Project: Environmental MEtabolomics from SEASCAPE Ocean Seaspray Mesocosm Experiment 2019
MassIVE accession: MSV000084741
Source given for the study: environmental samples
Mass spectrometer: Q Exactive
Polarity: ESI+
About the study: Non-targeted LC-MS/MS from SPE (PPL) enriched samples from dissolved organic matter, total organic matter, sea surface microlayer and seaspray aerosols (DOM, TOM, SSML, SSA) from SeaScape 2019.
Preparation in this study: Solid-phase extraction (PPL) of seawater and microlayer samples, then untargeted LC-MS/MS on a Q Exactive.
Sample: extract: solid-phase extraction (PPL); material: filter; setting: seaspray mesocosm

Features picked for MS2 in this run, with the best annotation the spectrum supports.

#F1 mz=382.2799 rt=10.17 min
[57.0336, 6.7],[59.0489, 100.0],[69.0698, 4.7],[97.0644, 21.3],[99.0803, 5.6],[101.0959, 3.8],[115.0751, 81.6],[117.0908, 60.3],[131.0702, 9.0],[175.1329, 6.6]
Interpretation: Likely formula C18H36O7 ([M+NH4]+, ion C18H40NO7+).
Fragment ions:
  57.0336: C3H5O+
  59.0489: C3H7O+
  69.0698: C5H9+
  97.0644: C6H9O+
  99.0803: C6H11O+
  115.0751: C6H11O2+
  117.0908: C6H13O2+
  131.0702: C6H11O3+
  175.1329: C9H19O3+

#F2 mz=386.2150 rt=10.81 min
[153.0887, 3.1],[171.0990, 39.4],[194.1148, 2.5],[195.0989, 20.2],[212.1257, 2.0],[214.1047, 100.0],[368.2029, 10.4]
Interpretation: Formula C17H33NO7 ([M+Na]+), rings plus double bonds: 2. No structure assigned.
Fragment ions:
  171.0990: C7H16NaO3+
  195.0989: C9H16NaO3+
  214.1047: C8H17NNaO4+
  368.2029: C17H31NNaO6+ (loss of H2O)

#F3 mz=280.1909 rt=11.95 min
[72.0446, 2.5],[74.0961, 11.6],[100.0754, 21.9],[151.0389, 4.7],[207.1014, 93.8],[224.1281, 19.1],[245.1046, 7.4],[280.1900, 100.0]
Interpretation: Likely formula C16H25NO3 ([M+H]+, ion C16H26NO3+).
Fragment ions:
  74.0961: C4H12N+
  100.0754: C5H10NO+
  151.0389: C8H7O3+
  207.1014: C12H15O3+ (loss of C4H11N)
  224.1281: C12H18NO3+ (loss of C4H8)
  280.1900: C16H26NO3+ precursor
Ranked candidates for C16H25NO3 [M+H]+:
  4-butoxy-N,N-diethyl-3-methoxybenzamide, CCCCOc1ccc(C(=O)N(CC)CC)cc1OC (24%)
  other (76%)

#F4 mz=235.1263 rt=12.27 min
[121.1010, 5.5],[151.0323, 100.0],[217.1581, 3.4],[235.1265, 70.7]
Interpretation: Likely formula C13H18N2S ([M+H]+, ion C13H19N2S+).
Fragment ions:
  121.1010: C9H13+
  151.0323: C7H7N2S+ (loss of C6H12)
  235.1265: C13H19N2S+ precursor

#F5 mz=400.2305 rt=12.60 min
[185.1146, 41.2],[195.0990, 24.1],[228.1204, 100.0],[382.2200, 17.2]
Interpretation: Likely formula C18H35NO7 ([M+Na]+, ion C18H35NNaO7+).
Fragment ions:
  185.1146: C8H18NaO3+
  195.0990: C9H16NaO3+
  228.1204: C9H19NNaO4+
  382.2200: C18H33NNaO6+ (loss of H2O)

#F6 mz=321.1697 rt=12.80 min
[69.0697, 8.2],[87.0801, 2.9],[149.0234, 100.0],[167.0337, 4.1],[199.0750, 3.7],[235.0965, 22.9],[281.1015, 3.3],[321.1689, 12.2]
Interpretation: Best ion formula, uncertain: C18H25O5+.
Fragment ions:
  69.0697: C5H9+
  149.0234: C8H5O3+
  167.0337: C8H7O4+
  235.0965: C13H15O4+ (loss of C5H10O)
  321.1689: C18H25O5+ precursor
Ranked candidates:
  bis(3-hydroxy-2,2-dimethylpropyl) benzene-1,2-dicarboxylate, CC(C)(CO)COC(=O)c1ccccc1C(=O)OCC(C)(C)CO as [M+H-H2O]+ (6%)
  O=C1OCCCCCOCCCCCOC(=O)c2ccccc21 as [M+H]+ (in silico) (4%)
  other (90%)

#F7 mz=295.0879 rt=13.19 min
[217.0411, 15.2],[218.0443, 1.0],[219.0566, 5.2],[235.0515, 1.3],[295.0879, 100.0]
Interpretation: Likely formula C18H15O2P ([M+H]+, ion C18H16O2P+). Likely class: Benzene and substituted derivatives.
Fragment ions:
  217.0411: C12H10O2P+ (loss of C6H6)
  219.0566: C12H12O2P+ (loss of C6H4)
  295.0879: C18H16O2P+ precursor
Ranked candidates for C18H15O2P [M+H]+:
  O=P(c1ccccc1)(c1ccccc1)c1ccccc1O (30%)
  Phenol, 4-(diphenylphosphinyl)-, O=P(c1ccccc1)(c1ccccc1)c1ccc(O)cc1 (17%)
  3-diphenylphosphorylphenol, O=P(c1ccccc1)(c1ccccc1)c1cccc(O)c1 (6%)
  O=P(Oc1ccccc1)(c1ccccc1)c1ccccc1 (4%)
  c1ccc(P2(c3ccccc3)(c3ccccc3)OO2)cc1 (3%)
  other (40%)

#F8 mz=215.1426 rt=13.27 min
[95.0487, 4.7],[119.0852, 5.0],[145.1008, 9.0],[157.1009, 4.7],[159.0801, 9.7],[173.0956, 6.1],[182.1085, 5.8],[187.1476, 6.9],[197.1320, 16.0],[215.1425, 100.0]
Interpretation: Ion formula C15H19O+; adduct and structure open. Likely class: Prenol lipids.
Fragment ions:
  95.0487: C6H7O+
  119.0852: C9H11+ (loss of C6H8O)
  145.1008: C11H13+ (loss of C4H6O)
  157.1009: C12H13+ (loss of C3H6O)
  159.0801: C11H11O+ (loss of C4H8)
  173.0956: C12H13O+ (loss of C3H6)
  182.1085: C14H14+•
  187.1476: C14H19+ (loss of CO)
  197.1320: C15H17+ (loss of H2O)
  215.1425: C15H19O+ precursor

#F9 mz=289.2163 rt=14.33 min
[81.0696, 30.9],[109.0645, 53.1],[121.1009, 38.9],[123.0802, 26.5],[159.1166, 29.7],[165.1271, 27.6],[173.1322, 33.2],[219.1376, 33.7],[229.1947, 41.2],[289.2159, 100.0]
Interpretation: Ion formula C19H29O2+; adduct and structure open.
Fragment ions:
  81.0696: C6H9+
  109.0645: C7H9O+
  121.1009: C9H13+
  123.0802: C8H11O+
  159.1166: C12H15+
  165.1271: C11H17O+
  173.1322: C13H17+
  219.1376: C14H19O2+ (loss of C5H10)
  229.1947: C17H25+ (loss of C2H4O2)
  289.2159: C19H29O2+ precursor

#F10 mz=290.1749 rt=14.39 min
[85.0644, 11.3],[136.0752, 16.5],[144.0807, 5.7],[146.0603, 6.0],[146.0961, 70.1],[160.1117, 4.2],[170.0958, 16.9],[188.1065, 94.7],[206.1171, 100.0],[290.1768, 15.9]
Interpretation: Ion formula C17H24NO3+; adduct and structure open.
Fragment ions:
  85.0644: C5H9O+
  136.0752: C8H10NO+
  144.0807: C10H10N+
  146.0603: C9H8NO+
  146.0961: C10H12N+
  160.1117: C11H14N+
  170.0958: C12H12N+
  188.1065: C12H14NO+
  206.1171: C12H16NO2+ (loss of C5H8O)
  290.1768: C17H24NO3+ precursor

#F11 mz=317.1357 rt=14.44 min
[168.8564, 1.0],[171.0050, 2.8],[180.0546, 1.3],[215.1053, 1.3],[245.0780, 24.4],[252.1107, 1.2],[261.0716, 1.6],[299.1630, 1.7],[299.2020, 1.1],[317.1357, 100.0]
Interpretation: Likely formula C16H22O5 ([M+Na]+, ion C16H22NaO5+).
Fragment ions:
  245.0780: C12H14NaO4+ (loss of C4H8O)
  317.1357: C16H22NaO5+ precursor

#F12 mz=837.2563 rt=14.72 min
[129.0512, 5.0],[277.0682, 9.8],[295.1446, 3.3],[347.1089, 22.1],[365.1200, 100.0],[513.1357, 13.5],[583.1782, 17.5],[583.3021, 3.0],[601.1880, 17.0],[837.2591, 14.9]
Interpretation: Likely formula C40H46O18 ([M+Na]+, ion C40H46NaO18+).
Fragment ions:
  129.0512: C4H10NaO3+
  277.0682: C12H14NaO6+
  347.1089: C16H20NaO7+
  365.1200: C16H22NaO8+
  513.1357: C24H26NaO11+
  601.1880: C28H34NaO13+
  837.2591: C40H46NaO18+ precursor
Ranked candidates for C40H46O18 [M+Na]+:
  O=C(OCCOCCO)c1ccccc1C(=O)OCCOCCOC(=O)c1ccccc1C(=O)OCCOCCOC(=O)c1ccccc1C(=O)OCCOCCO (in silico) (14%)
  COCC(O)COC(=O)c1ccccc1C(=O)OCCOCCOC(=O)c1ccccc1C(=O)OCCOCCOC(=O)c1ccccc1C(=O)OCC(O)COC (in silico) (4%)
  other (82%)

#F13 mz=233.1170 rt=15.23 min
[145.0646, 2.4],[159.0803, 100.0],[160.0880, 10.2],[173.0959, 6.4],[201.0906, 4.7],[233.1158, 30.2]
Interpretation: Ion formula C14H17O3+; adduct and structure open.
Fragment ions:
  159.0803: C11H11O+ (loss of C3H6O2)
  160.0880: C11H12O+•
  173.0959: C12H13O+ (loss of C2H4O2)
  201.0906: C13H13O2+ (loss of CH4O)
  233.1158: C14H17O3+ precursor

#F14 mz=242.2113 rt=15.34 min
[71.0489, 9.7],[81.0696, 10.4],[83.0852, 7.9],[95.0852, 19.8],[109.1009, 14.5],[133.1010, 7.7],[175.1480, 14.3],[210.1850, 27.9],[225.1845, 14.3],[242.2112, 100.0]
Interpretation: Ion formula C14H28NO2+; adduct and structure open.
Fragment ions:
  71.0489: C4H7O+
  81.0696: C6H9+
  83.0852: C6H11+
  95.0852: C7H11+
  109.1009: C8H13+
  133.1010: C10H13+
  175.1480: C13H19+ (loss of CH9NO2)
  210.1850: C13H24NO+ (loss of CH4O)
  225.1845: C14H25O2+ (loss of NH3)
  242.2112: C14H28NO2+ precursor

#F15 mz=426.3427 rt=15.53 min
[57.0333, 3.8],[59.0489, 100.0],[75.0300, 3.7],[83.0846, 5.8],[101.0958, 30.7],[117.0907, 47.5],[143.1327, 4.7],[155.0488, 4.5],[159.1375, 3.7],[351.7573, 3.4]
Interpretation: Likely formula C21H44O7 ([M+NH4]+, ion C21H48NO7+). Likely class: Organooxygen compounds.
Fragment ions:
  59.0489: C3H7O+
  83.0846: C6H11+
  101.0958: C6H13O+
  117.0907: C6H13O2+
Ranked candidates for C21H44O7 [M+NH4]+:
  CC(O)COC(C)COC(C)COC(C)COC(C)COC(C)COC(C)C (in silico) (10%)
  CC(C)OC(C)COC(C)COC(C)COC(C)COC(C)COC(C)CO (5%)
  other (85%)

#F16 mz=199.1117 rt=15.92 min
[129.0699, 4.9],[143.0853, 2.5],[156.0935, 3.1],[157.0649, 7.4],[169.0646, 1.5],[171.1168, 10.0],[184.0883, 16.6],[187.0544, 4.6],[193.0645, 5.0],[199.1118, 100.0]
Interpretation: Ion formula C14H15O+; adduct and structure open.
Fragment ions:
  129.0699: C10H9+ (loss of C4H6O)
  143.0853: C11H11+ (loss of C3H4O)
  156.0935: C12H12+•
  157.0649: C11H9O+ (loss of C3H6)
  169.0646: C12H9O+ (loss of C2H6)
  171.1168: C13H15+ (loss of CO)
  184.0883: C13H12O+•
  199.1118: C14H15O+ precursor

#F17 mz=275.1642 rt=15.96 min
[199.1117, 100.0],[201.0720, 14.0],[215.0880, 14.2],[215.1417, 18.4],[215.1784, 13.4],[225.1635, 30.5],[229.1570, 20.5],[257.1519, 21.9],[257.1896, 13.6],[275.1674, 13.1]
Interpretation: Ion formula C17H23O3+; adduct and structure open.
Fragment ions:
  199.1117: C14H15O+ (loss of C3H8O2)

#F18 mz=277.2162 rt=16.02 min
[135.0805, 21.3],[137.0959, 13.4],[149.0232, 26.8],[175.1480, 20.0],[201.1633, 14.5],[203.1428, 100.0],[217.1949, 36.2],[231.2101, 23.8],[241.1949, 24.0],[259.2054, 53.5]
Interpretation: Ion formula C18H29O2+; adduct and structure open.
Fragment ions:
  135.0805: C9H11O+
  137.0959: C9H13O+
  175.1480: C13H19+
  201.1633: C15H21+ (loss of C3H8O2)
  203.1428: C14H19O+ (loss of C4H10O)
  217.1949: C16H25+ (loss of C2H4O2)
  231.2101: C17H27+ (loss of CH2O2)
  241.1949: C18H25+ (loss of 2 H2O)
  259.2054: C18H27O+ (loss of H2O)

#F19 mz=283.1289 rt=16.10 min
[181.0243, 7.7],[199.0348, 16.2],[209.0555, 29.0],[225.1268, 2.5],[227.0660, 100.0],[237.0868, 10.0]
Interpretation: Likely formula C13H18N2O5 ([M+H]+, ion C13H19N2O5+).
Fragment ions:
  181.0243: C7H5N2O4+
  199.0348: C7H7N2O5+ (loss of C6H12)
  209.0555: C9H9N2O4+ (loss of C4H10O)
  227.0660: C9H11N2O5+ (loss of C4H8)
  237.0868: C11H13N2O4+ (loss of C2H6O)
Ranked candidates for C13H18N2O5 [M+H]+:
  diethyl 2-amino-6-ethoxypyridine-3,5-dicarboxylate, CCOC(=O)c1cc(C(=O)OCC)c(OCC)nc1N (37%)
  other (63%)

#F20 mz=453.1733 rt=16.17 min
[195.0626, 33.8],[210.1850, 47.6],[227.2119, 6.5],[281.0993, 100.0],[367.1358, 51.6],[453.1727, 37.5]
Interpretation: Likely formula C20H30O10 ([M+Na]+, ion C20H30NaO10+).
Fragment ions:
  195.0626: C8H12NaO4+
  281.0993: C12H18NaO6+
  367.1358: C16H24NaO8+ (loss of C4H6O2)
  453.1727: C20H30NaO10+ precursor
Ranked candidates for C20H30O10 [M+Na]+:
  CC1CC(=O)OC(C)CC(=O)OC(C)CC(=O)OC(C)CC(=O)OC(C)CC(=O)O1 (45%)
  COCOC1C=CC(=O)OC(C)CC(=O)OC(C)C(OCOC)C=CC(=O)OC1C (6%)
  CCC1OC(=O)C(CC)OC(=O)C(CC)OC(=O)C(CC)OC(=O)C(CC)OC1=O (4%)
  other (45%)

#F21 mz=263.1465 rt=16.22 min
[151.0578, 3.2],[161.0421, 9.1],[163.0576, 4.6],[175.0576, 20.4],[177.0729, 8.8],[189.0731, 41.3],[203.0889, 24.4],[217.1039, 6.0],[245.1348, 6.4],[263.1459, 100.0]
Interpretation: Likely formula C16H22OS ([M+H]+, ion C16H23OS+).
Fragment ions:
  151.0578: C9H11S+
  161.0421: C10H9S+
  163.0576: C10H11S+
  175.0576: C11H11S+ (loss of C5H12O)
  177.0729: C11H13S+ (loss of C5H10O)
  189.0731: C12H13S+ (loss of C4H10O)
  203.0889: C13H15S+ (loss of C3H8O)
  217.1039: C14H17S+ (loss of C2H6O)
  245.1348: C16H21S+ (loss of H2O)
  263.1459: C16H23OS+ precursor
Ranked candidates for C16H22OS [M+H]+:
  CC1(C)CCCC2(C)c3ccccc3S(=O)CC12 (in silico) (11%)
  other (89%)

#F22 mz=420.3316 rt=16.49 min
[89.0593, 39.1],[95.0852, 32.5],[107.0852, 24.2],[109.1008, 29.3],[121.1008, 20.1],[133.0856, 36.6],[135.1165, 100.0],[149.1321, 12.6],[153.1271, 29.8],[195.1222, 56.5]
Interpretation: Likely formula C22H42O6 ([M+NH4]+, ion C22H46NO6+).
Fragment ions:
  95.0852: C7H11+
  107.0852: C8H11+
  109.1008: C8H13+
  121.1008: C9H13+
  135.1165: C10H15+
  149.1321: C11H17+
  153.1271: C10H17O+
  195.1222: C8H19O5+

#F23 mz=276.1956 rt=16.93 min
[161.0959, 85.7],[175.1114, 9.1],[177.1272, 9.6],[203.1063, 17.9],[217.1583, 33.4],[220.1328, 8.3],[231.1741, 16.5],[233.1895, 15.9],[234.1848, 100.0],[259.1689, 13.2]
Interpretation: Ion formula C17H26NO2+; adduct and structure open.
Fragment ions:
  161.0959: C11H13O+
  175.1114: C12H15O+
  177.1272: C12H17O+ (loss of C5H9NO)
  203.1063: C13H15O2+ (loss of C4H11N)
  217.1583: C15H21O+ (loss of C2H5NO)
  220.1328: C13H18NO2+ (loss of C4H8)
  231.1741: C16H23O+ (loss of CH3NO)
  233.1895: C16H25O+ (loss of HNCO)
  234.1848: C15H24NO+ (loss of C2H2O)
  259.1689: C17H23O2+ (loss of NH3)

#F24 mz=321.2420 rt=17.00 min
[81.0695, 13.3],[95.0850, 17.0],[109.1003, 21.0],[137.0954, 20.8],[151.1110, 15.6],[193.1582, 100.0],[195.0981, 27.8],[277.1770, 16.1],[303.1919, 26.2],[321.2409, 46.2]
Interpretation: Ion formula C20H33O3+; adduct and structure open.
Fragment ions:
  81.0695: C6H9+
  95.0850: C7H11+
  109.1003: C8H13+
  137.0954: C9H13O+
  151.1110: C10H15O+
  193.1582: C13H21O+
  321.2409: C20H33O3+ precursor

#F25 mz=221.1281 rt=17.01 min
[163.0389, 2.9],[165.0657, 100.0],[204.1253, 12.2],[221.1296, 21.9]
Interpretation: Ion formula C12H17N2O2+; adduct and structure open.
Fragment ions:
  165.0657: C8H9N2O2+ (loss of C4H8)
  204.1253: C12H16N2O+•
  221.1296: C12H17N2O2+ precursor
Ranked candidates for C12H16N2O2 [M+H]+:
  2,2,4-trimethyl-6-nitro-3,4-dihydro-1H-quinoline, CC1CC(C)(C)Nc2ccc([N+](=O)[O-])cc21 (13%)
  other (87%)

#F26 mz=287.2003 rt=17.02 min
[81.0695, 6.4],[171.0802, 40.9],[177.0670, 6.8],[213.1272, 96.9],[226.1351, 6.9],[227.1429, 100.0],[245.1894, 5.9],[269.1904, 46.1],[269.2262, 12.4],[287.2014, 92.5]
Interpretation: Ion formula C19H27O2+; adduct and structure open.
Fragment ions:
  81.0695: C6H9+
  171.0802: C12H11O+
  213.1272: C15H17O+ (loss of C4H10O)
  227.1429: C16H19O+ (loss of C3H8O)
  245.1894: C17H25O+ (loss of C2H2O)
  269.1904: C19H25O+ (loss of H2O)
  287.2014: C19H27O2+ precursor

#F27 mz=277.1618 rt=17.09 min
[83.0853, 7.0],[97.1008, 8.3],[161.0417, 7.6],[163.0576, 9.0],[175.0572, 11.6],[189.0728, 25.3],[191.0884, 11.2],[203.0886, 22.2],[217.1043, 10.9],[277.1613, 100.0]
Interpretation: Ion formula C17H25OS+; adduct and structure open.
Fragment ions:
  83.0853: C6H11+
  97.1008: C7H13+
  161.0417: C10H9S+
  163.0576: C10H11S+
  175.0572: C11H11S+
  189.0728: C12H13S+ (loss of C5H12O)
  191.0884: C12H15S+ (loss of C5H10O)
  203.0886: C13H15S+ (loss of C4H10O)
  217.1043: C14H17S+ (loss of C3H8O)
  277.1613: C17H25OS+ precursor

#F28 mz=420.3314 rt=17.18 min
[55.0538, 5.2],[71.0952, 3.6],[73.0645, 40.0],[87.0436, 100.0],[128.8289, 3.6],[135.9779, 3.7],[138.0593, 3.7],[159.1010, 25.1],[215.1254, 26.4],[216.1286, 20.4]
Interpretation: Ion formula C22H46NO6+; adduct and structure open.
Fragment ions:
  55.0538: C4H7+
  73.0645: C4H9O+
  87.0436: C4H7O2+
  159.1010: C8H15O3+

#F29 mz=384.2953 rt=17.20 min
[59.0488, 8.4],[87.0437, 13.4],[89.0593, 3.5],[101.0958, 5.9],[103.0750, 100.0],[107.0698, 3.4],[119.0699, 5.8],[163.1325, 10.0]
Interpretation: Likely formula C18H38O7 ([M+NH4]+, ion C18H42NO7+).
Fragment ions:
  59.0488: C3H7O+
  87.0437: C4H7O2+
  101.0958: C6H13O+
  103.0750: C5H11O2+
  119.0699: C5H11O3+
  163.1325: C8H19O3+
Ranked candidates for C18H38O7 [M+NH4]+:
  CCCCOCCOCCOCOCOCCOCCOCCCC (in silico) (21%)
  other (79%)

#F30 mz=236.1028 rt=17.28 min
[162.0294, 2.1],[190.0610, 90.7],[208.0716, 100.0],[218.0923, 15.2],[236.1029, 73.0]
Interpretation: Ion formula C11H14N3O3+; adduct and structure open.
Fragment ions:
  190.0610: C9H8N3O2+ (loss of C2H6O)
  208.0716: C9H10N3O3+ (loss of C2H4)
  218.0923: C11H12N3O2+ (loss of H2O)
  236.1029: C11H14N3O3+ precursor

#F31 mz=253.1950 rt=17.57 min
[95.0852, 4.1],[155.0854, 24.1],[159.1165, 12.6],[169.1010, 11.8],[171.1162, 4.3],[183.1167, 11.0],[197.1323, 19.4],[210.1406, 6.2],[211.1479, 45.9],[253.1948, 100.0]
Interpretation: Ion formula C19H25+; adduct and structure open.
Fragment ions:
  95.0852: C7H11+
  155.0854: C12H11+ (loss of C7H14)
  159.1165: C12H15+ (loss of C7H10)
  169.1010: C13H13+ (loss of C6H12)
  171.1162: C13H15+ (loss of C6H10)
  183.1167: C14H15+ (loss of C5H10)
  197.1323: C15H17+ (loss of C4H8)
  210.1406: C16H18+•
  211.1479: C16H19+ (loss of C3H6)
  253.1948: C19H25+ precursor

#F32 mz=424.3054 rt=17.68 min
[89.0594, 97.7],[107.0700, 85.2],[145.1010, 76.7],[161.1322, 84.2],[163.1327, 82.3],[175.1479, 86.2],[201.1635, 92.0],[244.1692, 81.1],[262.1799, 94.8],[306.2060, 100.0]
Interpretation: Ion formula C24H42NO5+; adduct and structure open.
Fragment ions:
  107.0700: C4H11O3+
  145.1010: C11H13+
  161.1322: C12H17+
  163.1327: C8H19O3+
  175.1479: C13H19+
  201.1635: C15H21+
  262.1799: C16H24NO2+
  306.2060: C18H28NO3+

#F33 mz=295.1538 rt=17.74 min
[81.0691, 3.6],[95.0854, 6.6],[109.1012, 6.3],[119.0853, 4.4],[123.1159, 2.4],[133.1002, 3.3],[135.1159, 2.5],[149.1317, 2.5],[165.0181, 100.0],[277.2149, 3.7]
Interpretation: Likely formula C16H22O5 ([M+H]+, ion C16H23O5+).
Fragment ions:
  95.0854: C7H11+
  109.1012: C8H13+
  119.0853: C9H11+
  165.0181: C8H5O4+

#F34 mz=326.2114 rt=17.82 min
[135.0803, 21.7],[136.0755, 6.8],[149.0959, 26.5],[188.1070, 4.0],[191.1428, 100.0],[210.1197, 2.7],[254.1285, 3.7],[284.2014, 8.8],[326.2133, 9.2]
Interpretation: Ion formula C21H28NO2+; adduct and structure open.
Fragment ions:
  135.0803: C9H11O+
  136.0755: C8H10NO+
  149.0959: C10H13O+
  188.1070: C12H14NO+
  191.1428: C13H19O+
  284.2014: C19H26NO+ (loss of C2H2O)
  326.2133: C21H28NO2+ precursor

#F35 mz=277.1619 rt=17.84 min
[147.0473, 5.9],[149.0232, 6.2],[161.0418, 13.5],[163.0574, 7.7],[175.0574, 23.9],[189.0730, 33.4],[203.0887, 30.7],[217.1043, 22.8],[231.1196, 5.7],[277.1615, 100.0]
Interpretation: Ion formula C17H25OS+; adduct and structure open.
Fragment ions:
  161.0418: C10H9S+
  163.0574: C10H11S+
  175.0574: C11H11S+
  189.0730: C12H13S+ (loss of C5H12O)
  203.0887: C13H15S+ (loss of C4H10O)
  217.1043: C14H17S+ (loss of C3H8O)
  231.1196: C15H19S+ (loss of C2H6O)
  277.1615: C17H25OS+ precursor

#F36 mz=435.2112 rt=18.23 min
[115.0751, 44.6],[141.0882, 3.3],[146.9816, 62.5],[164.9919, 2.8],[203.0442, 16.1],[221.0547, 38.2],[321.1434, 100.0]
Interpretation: Likely formula C18H37O8P ([M+Na]+, ion C18H37NaO8P+).
Fragment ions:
  115.0751: C6H11O2+
  146.9816: C2H5NaO4P+
  203.0442: C6H13NaO4P+
  221.0547: C6H15NaO5P+
  321.1434: C12H27NaO6P+
Ranked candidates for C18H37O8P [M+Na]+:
  bis(2-butoxyethyl) 2-(4-oxobutoxy)ethyl phosphate, CCCCOCCOP(=O)(OCCOCCCC)OCCOCCCC=O (11%)
  CCCCOCCOP(=O)(OCCOCCCC)OCCOC(=O)CCC (in silico) (8%)
  CCCCOCCOP(=O)(OCCOCCCC)OCCOC(=O)C(C)C (in silico) (3%)
  other (78%)

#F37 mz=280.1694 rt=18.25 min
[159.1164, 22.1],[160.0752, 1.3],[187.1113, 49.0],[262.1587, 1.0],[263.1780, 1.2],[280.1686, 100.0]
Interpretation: Ion formula C19H22NO+; adduct and structure open.
Fragment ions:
  159.1164: C12H15+
  187.1113: C13H15O+ (loss of C6H7N)
  280.1686: C19H22NO+ precursor

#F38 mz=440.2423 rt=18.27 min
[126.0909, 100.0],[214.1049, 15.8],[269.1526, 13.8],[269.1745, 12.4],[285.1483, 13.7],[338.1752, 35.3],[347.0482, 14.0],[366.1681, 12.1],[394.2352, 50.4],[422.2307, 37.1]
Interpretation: Ion formula C26H34NO5+; adduct and structure open.
Fragment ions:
  126.0909: C7H12NO+
  269.1526: C18H21O2+
  269.1745: C15H25O4+
  285.1483: C18H21O3+
  338.1752: C21H24NO3+
  422.2307: C26H32NO4+ (loss of H2O)
